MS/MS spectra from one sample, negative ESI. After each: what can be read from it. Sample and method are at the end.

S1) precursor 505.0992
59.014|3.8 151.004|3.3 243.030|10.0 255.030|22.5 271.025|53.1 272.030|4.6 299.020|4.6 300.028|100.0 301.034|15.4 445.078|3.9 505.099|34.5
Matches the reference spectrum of Quercetin-3-O-glucosyl-6''-acetate. Formula C23H22O13, ion [M-H]-, structure CC(=O)OCC1OC(Oc2c(-c3ccc(O)c(O)c3)oc3cc(O)cc(O)c3c2=O)C(O)C(O)C1O. Regioisomers cannot be ruled out by MS2. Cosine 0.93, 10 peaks. Collision energy 27.5.

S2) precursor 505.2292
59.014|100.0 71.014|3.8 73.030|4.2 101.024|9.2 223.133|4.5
Assigned ions: 223.133 C13H19O3-, 101.024 C4H5O3-, 73.030 C3H5O2-, 59.014 C2H3O2-. Ion formula C23H37O12-; adduct and structure open. Estimated probability 1.00. Collision energy 27.5.

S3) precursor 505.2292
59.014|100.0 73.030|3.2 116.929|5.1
Ion formula C23H37O12-; adduct and structure open. Estimated probability 1.00. Collision energy 27.5.

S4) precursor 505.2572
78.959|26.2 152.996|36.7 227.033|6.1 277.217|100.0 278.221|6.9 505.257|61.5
Fragment formulas: 277.217 C18H29O2-, 152.996 C3H6O5P-, 78.959 O3P-. Level 3: LPG 18:3 | C24H43O9P | [M-H]-. The chain is known only by its carbons and double bonds. Collision energy 27.5.

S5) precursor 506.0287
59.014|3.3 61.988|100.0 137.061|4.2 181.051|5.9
Unassigned. Collision energy 27.5.

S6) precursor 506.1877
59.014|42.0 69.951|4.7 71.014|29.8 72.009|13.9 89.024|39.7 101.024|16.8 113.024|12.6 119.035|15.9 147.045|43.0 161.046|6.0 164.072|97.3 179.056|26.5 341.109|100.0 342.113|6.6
Assigned ions: 341.109 C12H21O11-, 164.072 C9H10NO2-, 147.045 C9H7O2-. Level 4: C21H32NO13-. Collision energy 27.5.

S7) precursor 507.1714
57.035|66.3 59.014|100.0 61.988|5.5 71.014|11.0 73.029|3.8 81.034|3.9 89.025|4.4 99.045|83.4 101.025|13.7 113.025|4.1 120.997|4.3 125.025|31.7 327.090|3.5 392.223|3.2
Main product ions: 99.045 C5H7O2-, 59.014 C2H3O2-. Ion formula C21H31O14-; adduct and structure open. Estimated probability 0.95. Collision energy 27.5.

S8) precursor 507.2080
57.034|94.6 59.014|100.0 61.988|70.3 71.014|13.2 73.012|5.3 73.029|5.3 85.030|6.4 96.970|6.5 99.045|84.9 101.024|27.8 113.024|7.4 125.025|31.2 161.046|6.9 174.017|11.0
Fragments: 99.045 C5H7O2-, 59.014 C2H3O2-, 57.034 C3H5O-. Ion formula C22H35O13-; adduct and structure open. Estimated probability 1.00. Collision energy 27.5.

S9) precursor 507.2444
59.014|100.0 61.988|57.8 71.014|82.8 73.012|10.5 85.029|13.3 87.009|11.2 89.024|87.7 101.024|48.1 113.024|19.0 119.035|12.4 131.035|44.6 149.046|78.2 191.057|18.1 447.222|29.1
Fragment formulas: 89.024 C3H5O3-, 59.014 C2H3O2-. Ion formula C23H39O12-; adduct and structure open. Likely class: Prenol lipids. Estimated probability 1.00. Collision energy 27.5.

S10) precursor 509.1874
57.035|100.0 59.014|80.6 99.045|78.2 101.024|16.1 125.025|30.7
Assigned ions: 99.045 C5H7O2-, 59.014 C2H3O2-, 57.035 C3H5O-. Ion C21H33O14-, likely [M-H]- of C21H34O14; structure open. Estimated probability 0.97. Collision energy 27.5.

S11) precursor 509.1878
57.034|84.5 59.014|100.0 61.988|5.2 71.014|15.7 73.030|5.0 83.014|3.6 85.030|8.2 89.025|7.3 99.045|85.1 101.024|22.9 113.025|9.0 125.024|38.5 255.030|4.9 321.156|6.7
Assigned ions: 125.024 C6H5O3-, 101.024 C4H5O3-, 99.045 C5H7O2-, 71.014 C3H3O2-, 59.014 C2H3O2-, 57.034 C3H5O-. Ion formula C21H33O14-; adduct and structure open. Estimated probability 0.99. Collision energy 27.5.

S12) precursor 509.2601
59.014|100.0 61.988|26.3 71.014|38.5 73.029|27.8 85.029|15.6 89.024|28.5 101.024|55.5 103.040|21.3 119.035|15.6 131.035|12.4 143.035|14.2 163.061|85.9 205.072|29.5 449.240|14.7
Fragments: 205.072 C8H13O6-, 163.061 C6H11O5-, 101.024 C4H5O3-, 89.024 C3H5O3-, 71.014 C3H3O2-, 59.014 C2H3O2-. Ion formula C23H41O12-; adduct and structure open. Estimated probability 1.00. Collision energy 27.5.

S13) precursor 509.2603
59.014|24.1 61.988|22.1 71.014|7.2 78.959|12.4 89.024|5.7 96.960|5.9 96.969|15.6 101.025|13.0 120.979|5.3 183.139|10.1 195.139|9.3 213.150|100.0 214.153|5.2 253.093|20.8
Fragments: 253.093 C9H17O8-, 213.150 C12H21O3-, 59.014 C2H3O2-. Ion formula C23H41O12-; adduct and structure open. Estimated probability 0.98. Collision energy 27.5.

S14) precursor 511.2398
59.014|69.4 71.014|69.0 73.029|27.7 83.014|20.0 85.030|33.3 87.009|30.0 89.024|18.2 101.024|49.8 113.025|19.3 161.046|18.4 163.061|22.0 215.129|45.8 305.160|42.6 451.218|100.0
Assigned ions: 451.218 C20H35O11-, 59.014 C2H3O2-. Ion formula C22H39O13-; adduct and structure open. Estimated probability 1.00. Collision energy 27.5.

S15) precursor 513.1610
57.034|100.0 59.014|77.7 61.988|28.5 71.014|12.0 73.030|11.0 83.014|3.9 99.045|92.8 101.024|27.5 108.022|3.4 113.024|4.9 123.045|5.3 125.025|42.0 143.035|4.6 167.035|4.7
Fragment formulas: 125.025 C6H5O3-, 101.024 C4H5O3-, 99.045 C5H7O2-, 71.014 C3H3O2-, 59.014 C2H3O2-, 57.034 C3H5O-. Ion formula C23H29O13-; adduct and structure open. Estimated probability 1.00. Collision energy 27.5.

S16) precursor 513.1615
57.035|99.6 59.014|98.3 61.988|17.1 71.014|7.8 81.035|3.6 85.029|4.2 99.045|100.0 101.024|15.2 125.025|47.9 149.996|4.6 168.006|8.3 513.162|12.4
Peaks explained: 125.025 C6H5O3-, 99.045 C5H7O2-, 59.014 C2H3O2-, 57.035 C3H5O-. Ion formula C23H29O13-; adduct and structure open. Estimated probability 1.00. Collision energy 27.5.

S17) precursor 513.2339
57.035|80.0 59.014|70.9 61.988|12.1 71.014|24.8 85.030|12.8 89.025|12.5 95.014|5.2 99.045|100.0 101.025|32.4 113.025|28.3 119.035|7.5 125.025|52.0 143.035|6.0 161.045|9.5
Main product ions: 125.025 C6H5O3-, 99.045 C5H7O2-, 59.014 C2H3O2-, 57.035 C3H5O-. Ion formula C25H37O11-; adduct and structure open. Estimated probability 1.00. Collision energy 27.5.

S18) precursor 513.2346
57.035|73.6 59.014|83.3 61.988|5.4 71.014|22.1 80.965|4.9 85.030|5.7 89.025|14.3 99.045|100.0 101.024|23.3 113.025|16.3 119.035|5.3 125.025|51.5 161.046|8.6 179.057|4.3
Peaks explained: 99.045 C5H7O2-, 59.014 C2H3O2-, 57.035 C3H5O-. Ion C25H37O11-, likely [M-H]- of C25H38O11; structure open. Estimated probability 0.99. Collision energy 27.5.
Ranked candidates for C25H38O11 [M-H]-: 0.06 CC1=CC(=O)CC(C)(C)C1C=CC(C)OC1OC(COC(=O)CC(C)(O)CC(=O)O)C(O)C(O)C1O (in silico); 0.05 CC1=CC(=O)CC(C)(C)C1C=CC(C)OC1OC(CO)C(O)C(OC(=O)CC(C)(O)CC(=O)O)C1O (in silico); 0.89 not listed

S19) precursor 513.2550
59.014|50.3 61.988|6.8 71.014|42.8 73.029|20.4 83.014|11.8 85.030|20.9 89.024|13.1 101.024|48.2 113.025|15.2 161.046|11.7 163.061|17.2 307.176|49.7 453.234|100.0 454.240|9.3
Fragment formulas: 453.234 C20H37O11-, 59.014 C2H3O2-. Ion C22H41O13-, likely [M+CH3COO]- of C20H38O11; structure open. Estimated probability 0.85. Collision energy 27.5.

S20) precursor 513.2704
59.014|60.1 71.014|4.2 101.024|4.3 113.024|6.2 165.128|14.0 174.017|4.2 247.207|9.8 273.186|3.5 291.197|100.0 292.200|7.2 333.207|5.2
Fragments: 291.197 C18H27O3-, 59.014 C2H3O2-. Ion formula C26H41O10-; adduct and structure open. Estimated probability 0.99. Collision energy 27.5.

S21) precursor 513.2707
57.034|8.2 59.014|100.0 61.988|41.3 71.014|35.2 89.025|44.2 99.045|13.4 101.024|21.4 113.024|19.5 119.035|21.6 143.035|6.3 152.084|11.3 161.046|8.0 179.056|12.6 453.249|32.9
Ion formula C26H41O10-; adduct and structure open. Estimated probability 0.95. Collision energy 27.5.

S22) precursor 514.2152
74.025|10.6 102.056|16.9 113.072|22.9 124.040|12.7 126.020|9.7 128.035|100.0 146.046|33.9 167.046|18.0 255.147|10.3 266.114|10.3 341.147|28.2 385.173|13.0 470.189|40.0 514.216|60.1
Fragments: 470.189 C19H28N5O9-, 167.046 C7H7N2O3-, 146.046 C5H8NO4-, 128.035 C5H6NO3-, 113.072 C5H9N2O-, 102.056 C4H8NO2-. Ion C21H32N5O10-, likely [M-H]- of C21H33N5O10; structure open. Likely class: Polypeptides. Estimated probability 1.00. Collision energy 27.5.

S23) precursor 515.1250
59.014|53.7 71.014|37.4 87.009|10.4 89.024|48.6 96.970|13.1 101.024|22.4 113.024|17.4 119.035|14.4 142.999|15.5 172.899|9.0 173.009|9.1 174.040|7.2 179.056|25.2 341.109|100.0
Fragments: 341.109 C12H21O11-, 59.014 C2H3O2-. Ion C18H27O17-, likely [M-H]- of C18H28O17; structure open. Estimated probability 0.93. Collision energy 27.5.

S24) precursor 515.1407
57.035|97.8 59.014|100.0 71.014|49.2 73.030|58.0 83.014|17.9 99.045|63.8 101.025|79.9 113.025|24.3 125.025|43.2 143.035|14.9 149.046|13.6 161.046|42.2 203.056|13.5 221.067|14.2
Peaks explained: 101.025 C4H5O3-, 59.014 C2H3O2-, 57.035 C3H5O-. Ion formula C22H27O14-; adduct and structure open. Estimated probability 0.99. Collision energy 27.5.

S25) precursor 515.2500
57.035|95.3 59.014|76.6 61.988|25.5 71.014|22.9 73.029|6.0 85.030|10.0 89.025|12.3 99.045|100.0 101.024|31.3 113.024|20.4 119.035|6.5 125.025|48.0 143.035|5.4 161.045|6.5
Assigned ions: 99.045 C5H7O2-, 57.035 C3H5O-. Ion formula C25H39O11-; adduct and structure open. Likely class: Saccharolipids. Estimated probability 1.00. Collision energy 27.5.

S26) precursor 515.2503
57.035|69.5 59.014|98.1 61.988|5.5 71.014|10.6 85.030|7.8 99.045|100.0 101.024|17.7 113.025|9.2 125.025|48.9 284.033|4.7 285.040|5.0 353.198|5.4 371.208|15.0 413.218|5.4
Peaks explained: 125.025 C6H5O3-, 99.045 C5H7O2-, 59.014 C2H3O2-, 57.035 C3H5O-. Ion formula C25H39O11-; adduct and structure open. Likely class: Saccharolipids. Estimated probability 1.00. Collision energy 27.5.

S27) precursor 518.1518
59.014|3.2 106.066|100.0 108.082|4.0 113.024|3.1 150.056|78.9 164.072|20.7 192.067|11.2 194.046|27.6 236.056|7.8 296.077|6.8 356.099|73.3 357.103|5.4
Peaks explained: 356.099 C15H18NO9-, 194.046 C9H8NO4-, 150.056 C8H8NO2-, 106.066 C7H8N-. Ion formula C21H28NO14-; adduct and structure open. Estimated probability 1.00. Collision energy 27.5.

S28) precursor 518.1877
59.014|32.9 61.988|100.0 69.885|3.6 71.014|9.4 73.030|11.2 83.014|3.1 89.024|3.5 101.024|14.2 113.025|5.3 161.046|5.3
Fragment formulas: 101.024 C4H5O3-, 73.030 C3H5O2-, 59.014 C2H3O2-. Tentative composition C22H32NO13-. Estimated probability 0.83. Collision energy 27.5.

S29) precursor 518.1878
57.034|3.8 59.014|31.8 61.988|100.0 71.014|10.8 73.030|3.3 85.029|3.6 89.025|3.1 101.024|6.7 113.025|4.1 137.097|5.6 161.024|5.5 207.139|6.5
Fragment formulas: 71.014 C3H3O2-, 59.014 C2H3O2-. Tentative composition C22H32NO13-. Estimated probability 0.83. Collision energy 27.5.

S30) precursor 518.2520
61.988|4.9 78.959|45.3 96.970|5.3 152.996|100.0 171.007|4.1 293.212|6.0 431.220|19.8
Main product ions: 431.220 C21H36O7P-, 293.212 C18H29O3-, 171.007 C3H8O6P-, 152.996 C3H6O5P-, 96.970 H2O4P-, 78.959 O3P-. [M-H]- of LPS 18:3, C24H42NO9P. Estimated probability 0.93. Collision energy 27.5.

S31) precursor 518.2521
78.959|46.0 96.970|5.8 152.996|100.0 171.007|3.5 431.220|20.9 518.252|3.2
Main product ions: 431.220 C21H36O7P-, 152.996 C3H6O5P-, 78.959 O3P-. [M-H]- of LPS 18:3, C24H42NO9P. Estimated probability 0.94. Collision energy 27.5.

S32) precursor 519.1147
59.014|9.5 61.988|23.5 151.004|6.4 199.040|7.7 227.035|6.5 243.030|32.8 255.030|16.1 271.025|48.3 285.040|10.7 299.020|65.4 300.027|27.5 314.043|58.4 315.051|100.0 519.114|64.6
Main product ions: 315.051 C16H11O7-, 285.040 C15H9O6-, 243.030 C13H7O5-, 227.035 C13H7O4-, 199.040 C12H7O3-, 59.014 C2H3O2-. Ion formula C24H23O13-; adduct and structure open. Likely class: Flavonoids. Estimated probability 1.00. Collision energy 27.5.

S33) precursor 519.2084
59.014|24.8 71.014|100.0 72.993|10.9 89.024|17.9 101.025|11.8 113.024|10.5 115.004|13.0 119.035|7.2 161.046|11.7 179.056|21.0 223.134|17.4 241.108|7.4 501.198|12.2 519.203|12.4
Peaks explained: 71.014 C3H3O2-, 59.014 C2H3O2-. Ion formula C23H35O13-; adduct and structure open. Estimated probability 0.98. Collision energy 27.5.

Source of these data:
Organism listed for the study: Allium macrostemon
Instrument: Q Exactive
Title: Reference metabolome of Allium macrostemon, several tissues, redundant spectra removed
